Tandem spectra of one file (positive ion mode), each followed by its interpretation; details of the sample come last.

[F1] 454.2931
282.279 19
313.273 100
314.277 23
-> Lipid: LPE 16:0 (C21H44NO7P, [M+H]+). The spectrum gives chain length, not branching or attachment site. RT = 6.4 min.
Peak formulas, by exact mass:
  m/z 313.273 C19H37O3+
  m/z 282.279 C18H36NO+

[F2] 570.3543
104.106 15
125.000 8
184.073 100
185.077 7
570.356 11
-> LPC 22:5, C30H52NO7P, [M+H]+; lysophosphatidylcholine by its class-specific fragments. RT = 6.5 min.
Peak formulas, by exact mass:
  m/z 570.356 C30H53NO7P+ (precursor)
  m/z 184.073 C5H15NO4P+
  m/z 125.000 C2H6O4P+
  m/z 104.106 C5H14NO+

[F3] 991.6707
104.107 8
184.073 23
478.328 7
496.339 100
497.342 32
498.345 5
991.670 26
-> Composition C48H101N2O14P2+; not identified further. Likely class: Glycerophospholipids. RT = 6.5 min.
Peak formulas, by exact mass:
  m/z 991.670 C48H101N2O14P2+ (precursor)
  m/z 496.339 C24H51NO7P+
  m/z 478.328 C24H49NO6P+
  m/z 184.073 C5H15NO4P+
  m/z 104.107 C5H14NO+

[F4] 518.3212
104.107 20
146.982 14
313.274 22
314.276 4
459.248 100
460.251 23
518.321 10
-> [M+Na]+ of C24H50NO7P. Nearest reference: LPC 16:0; the fit is partial. Branching and the place of the chain on the backbone are not determined. RT = 6.5 min.
Peak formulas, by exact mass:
  m/z 518.321 C24H50NNaO7P+ (precursor)
  m/z 459.248 C21H41NaO7P+ (loss of C3H9N)
  m/z 313.274 C19H37O3+
  m/z 146.982 C2H5NaO4P+
  m/z 104.107 C5H14NO+

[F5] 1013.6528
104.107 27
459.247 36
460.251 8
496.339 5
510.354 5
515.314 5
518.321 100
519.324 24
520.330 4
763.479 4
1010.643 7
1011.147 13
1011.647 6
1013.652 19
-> Composition C48H100N2NaO14P2+; not identified further. Likely class: Glycerophospholipids. RT = 6.5 min.
Peak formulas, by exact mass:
  m/z 518.321 C24H50NNaO7P+
  m/z 104.107 C5H14NO+

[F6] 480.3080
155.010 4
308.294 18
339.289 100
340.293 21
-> LPE 18:1, C23H46NO7P, [M+H]+; lysophosphatidylethanolamine by its class-specific fragments. The chain is known only by its carbons and double bonds. RT = 6.6 min.
Peak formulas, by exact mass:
  m/z 339.289 C21H39O3+
  m/z 308.294 C20H38NO+
  m/z 155.010 C3H8O5P+

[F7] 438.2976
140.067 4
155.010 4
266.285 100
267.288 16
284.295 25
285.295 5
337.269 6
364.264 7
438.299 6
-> Ion C21H45NO6P+, likely [M+H]+ of C21H44NO6P; structure open. RT = 6.6 min.
Peak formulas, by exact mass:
  m/z 438.299 C21H45NO6P+ (precursor)
  m/z 284.295 C18H38NO+
  m/z 266.285 C18H36N+
  m/z 155.010 C3H8O5P+

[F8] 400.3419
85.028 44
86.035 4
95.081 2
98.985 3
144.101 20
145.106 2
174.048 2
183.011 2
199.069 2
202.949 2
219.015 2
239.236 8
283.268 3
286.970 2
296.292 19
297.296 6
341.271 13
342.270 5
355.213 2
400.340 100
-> Lipid: CAR 16:0 (C23H45NO4, [M+H]+). Branching and the place of the chain on the backbone are not determined. RT = 6.7 min.
Peak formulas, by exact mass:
  m/z 400.340 C23H46NO4+ (precursor)
  m/z 144.101 C7H14NO2+
  m/z 85.028 C4H5O2+

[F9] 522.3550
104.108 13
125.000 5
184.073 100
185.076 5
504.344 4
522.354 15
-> [M+H]+ of LPC 18:1, C26H52NO7P (rule-based lipid annotation). RT = 6.7 min.
Peak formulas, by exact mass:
  m/z 522.354 C26H53NO7P+ (precursor)
  m/z 504.344 C26H51NO6P+ (loss of H2O)
  m/z 184.073 C5H15NO4P+
  m/z 125.000 C2H6O4P+
  m/z 104.108 C5H14NO+

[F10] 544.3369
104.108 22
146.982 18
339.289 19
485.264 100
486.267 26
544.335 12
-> Ion C26H52NNaO7P+, likely [M+Na]+ of C26H52NO7P; structure open. Likely class: Glycerophospholipids. RT = 6.7 min.
Peak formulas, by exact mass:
  m/z 544.335 C26H52NNaO7P+ (precursor)
  m/z 485.264 C23H43NaO7P+ (loss of C3H9N)
  m/z 339.289 C21H39O3+
  m/z 146.982 C2H5NaO4P+
  m/z 104.108 C5H14NO+

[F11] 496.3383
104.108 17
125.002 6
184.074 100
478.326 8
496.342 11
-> Lipid: LPC 16:0 (C24H50NO7P, [M+H]+). The spectrum gives chain length, not branching or attachment site. RT = 7.0 min.
Peak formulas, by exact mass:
  m/z 496.342 C24H51NO7P+ (precursor)
  m/z 184.074 C5H15NO4P+
  m/z 104.108 C5H14NO+

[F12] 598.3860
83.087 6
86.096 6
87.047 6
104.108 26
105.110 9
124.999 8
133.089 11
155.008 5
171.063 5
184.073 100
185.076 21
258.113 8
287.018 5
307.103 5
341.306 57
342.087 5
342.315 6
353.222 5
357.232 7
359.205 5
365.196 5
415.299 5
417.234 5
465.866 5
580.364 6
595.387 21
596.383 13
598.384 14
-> [M+H]+ of LPC 24:5, C32H56NO7P (rule-based lipid annotation). The chain is known only by its carbons and double bonds. RT = 7.0 min.
Peak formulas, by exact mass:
  m/z 598.384 C32H57NO7P+ (precursor)
  m/z 342.315 C24H40N+
  m/z 341.306 C21H41O3+
  m/z 258.113 C15H16NO3+
  m/z 184.073 C5H15NO4P+
  m/z 133.089 C9H11N+•
  m/z 124.999 C2H6O4P+
  m/z 104.108 C5H14NO+
  m/z 86.096 C5H12N+

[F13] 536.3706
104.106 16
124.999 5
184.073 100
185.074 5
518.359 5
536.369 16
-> LPC 19:1, C27H54NO7P, [M+H]+; lysophosphatidylcholine by its class-specific fragments. RT = 7.0 min.
Peak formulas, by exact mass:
  m/z 536.369 C27H55NO7P+ (precursor)
  m/z 184.073 C5H15NO4P+
  m/z 104.106 C5H14NO+

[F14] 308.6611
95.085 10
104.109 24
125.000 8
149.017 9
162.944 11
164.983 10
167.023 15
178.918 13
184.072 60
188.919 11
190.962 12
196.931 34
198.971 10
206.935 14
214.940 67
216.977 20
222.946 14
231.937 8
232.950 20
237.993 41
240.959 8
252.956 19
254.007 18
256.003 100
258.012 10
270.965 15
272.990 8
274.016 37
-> Unknown. RT = 7.2 min

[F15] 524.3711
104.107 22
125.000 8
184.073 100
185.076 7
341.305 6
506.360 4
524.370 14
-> lysophosphatidylcholine; LPC 18:0; C26H54NO7P; [M+H]+. The spectrum gives chain length, not branching or attachment site. RT = 7.2 min.
Peak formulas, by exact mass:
  m/z 524.370 C26H55NO7P+ (precursor)
  m/z 506.360 C26H53NO6P+ (loss of H2O)
  m/z 341.305 C21H41O3+
  m/z 184.073 C5H15NO4P+
  m/z 125.000 C2H6O4P+
  m/z 104.107 C5H14NO+

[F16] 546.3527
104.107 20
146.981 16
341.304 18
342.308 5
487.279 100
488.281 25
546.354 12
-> LPC 18:0, C26H54NO7P, [M+Na]+ (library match). The spectrum gives chain length, not branching or attachment site. RT = 7.2 min.
Peak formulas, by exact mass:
  m/z 546.354 C26H54NNaO7P+ (precursor)
  m/z 487.279 C23H45NaO7P+ (loss of C3H9N)
  m/z 341.304 C21H41O3+
  m/z 146.981 C2H5NaO4P+
  m/z 104.107 C5H14NO+

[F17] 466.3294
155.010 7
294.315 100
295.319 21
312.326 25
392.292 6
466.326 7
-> Ion C23H49NO6P+, likely [M+H]+ of C23H48NO6P; structure open. RT = 7.2 min.
Peak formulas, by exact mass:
  m/z 466.326 C23H49NO6P+ (precursor)
  m/z 392.292 C20H43NO4P+ (loss of C3H6O2)
  m/z 312.326 C20H42NO+
  m/z 294.315 C20H40N+
  m/z 155.010 C3H8O5P+
Ranked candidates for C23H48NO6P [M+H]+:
  CCCCCCCCC=CCCCCCCCCNCCOP(=O)(O)OCC(O)CO (in silico) 0.09
  other 0.91

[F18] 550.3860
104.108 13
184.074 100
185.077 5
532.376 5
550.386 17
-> Lipid: LPC 20:1 (C28H56NO7P, [M+H]+). Double-bond position and branching are not determined. RT = 7.3 min.
Peak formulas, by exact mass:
  m/z 550.386 C28H57NO7P+ (precursor)
  m/z 532.376 C28H55NO6P+ (loss of H2O)
  m/z 184.074 C5H15NO4P+
  m/z 104.108 C5H14NO+

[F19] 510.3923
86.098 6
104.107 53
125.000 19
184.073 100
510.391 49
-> [M+H]+ of LPC O-18:0, C26H56NO6P; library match, given at the level the spectrum supports. RT = 7.4 min.
Peak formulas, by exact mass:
  m/z 510.391 C26H57NO6P+ (precursor)
  m/z 184.073 C5H15NO4P+
  m/z 125.000 C2H6O4P+
  m/z 104.107 C5H14NO+

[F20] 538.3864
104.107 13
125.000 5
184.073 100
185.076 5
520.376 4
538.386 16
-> [M+H]+ of LPC 19:0, C27H56NO7P (rule-based lipid annotation). Branching and the place of the chain on the backbone are not determined. RT = 7.5 min.
Peak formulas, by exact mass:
  m/z 538.386 C27H57NO7P+ (precursor)
  m/z 520.376 C27H55NO6P+ (loss of H2O)
  m/z 184.073 C5H15NO4P+
  m/z 125.000 C2H6O4P+
  m/z 104.107 C5H14NO+

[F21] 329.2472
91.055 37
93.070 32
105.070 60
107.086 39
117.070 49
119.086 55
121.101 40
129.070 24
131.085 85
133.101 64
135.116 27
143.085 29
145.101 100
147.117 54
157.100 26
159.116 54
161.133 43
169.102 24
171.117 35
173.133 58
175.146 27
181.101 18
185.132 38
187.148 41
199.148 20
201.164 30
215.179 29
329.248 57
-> Composition C22H33O2+; not identified further. RT = 7.8 min.
Peak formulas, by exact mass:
  m/z 329.248 C22H33O2+ (precursor)
  m/z 215.179 C16H23+
  m/z 201.164 C15H21+
  m/z 199.148 C15H19+
  m/z 187.148 C14H19+
  m/z 185.132 C14H17+
  m/z 173.133 C13H17+
  m/z 171.117 C13H15+
  m/z 169.102 C13H13+
  m/z 161.133 C12H17+
  m/z 159.116 C12H15+
  m/z 147.117 C11H15+
  m/z 145.101 C11H13+
  m/z 143.085 C11H11+
  m/z 133.101 C10H13+
  m/z 131.085 C10H11+
  m/z 129.070 C10H9+
  m/z 121.101 C9H13+
  m/z 119.086 C9H11+
  m/z 117.070 C9H9+
  m/z 107.086 C8H11+
  m/z 105.070 C8H9+
  m/z 93.070 C7H9+
  m/z 91.055 C7H7+

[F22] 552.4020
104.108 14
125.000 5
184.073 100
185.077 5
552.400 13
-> LPC 20:0, C28H58NO7P, [M+H]+; lysophosphatidylcholine by its class-specific fragments. Branching and the place of the chain on the backbone are not determined. RT = 7.9 min.
Peak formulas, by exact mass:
  m/z 552.400 C28H59NO7P+ (precursor)
  m/z 184.073 C5H15NO4P+
  m/z 125.000 C2H6O4P+
  m/z 104.108 C5H14NO+

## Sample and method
Species: Mus musculus
Mass spectrometer: impact
Run details: extract: methanol-water (1:1); material: caecum tissue; method: C18 RP-UHPLC, Bruker Maxis Impact, positive ESI; health: colorectal cancer
Title: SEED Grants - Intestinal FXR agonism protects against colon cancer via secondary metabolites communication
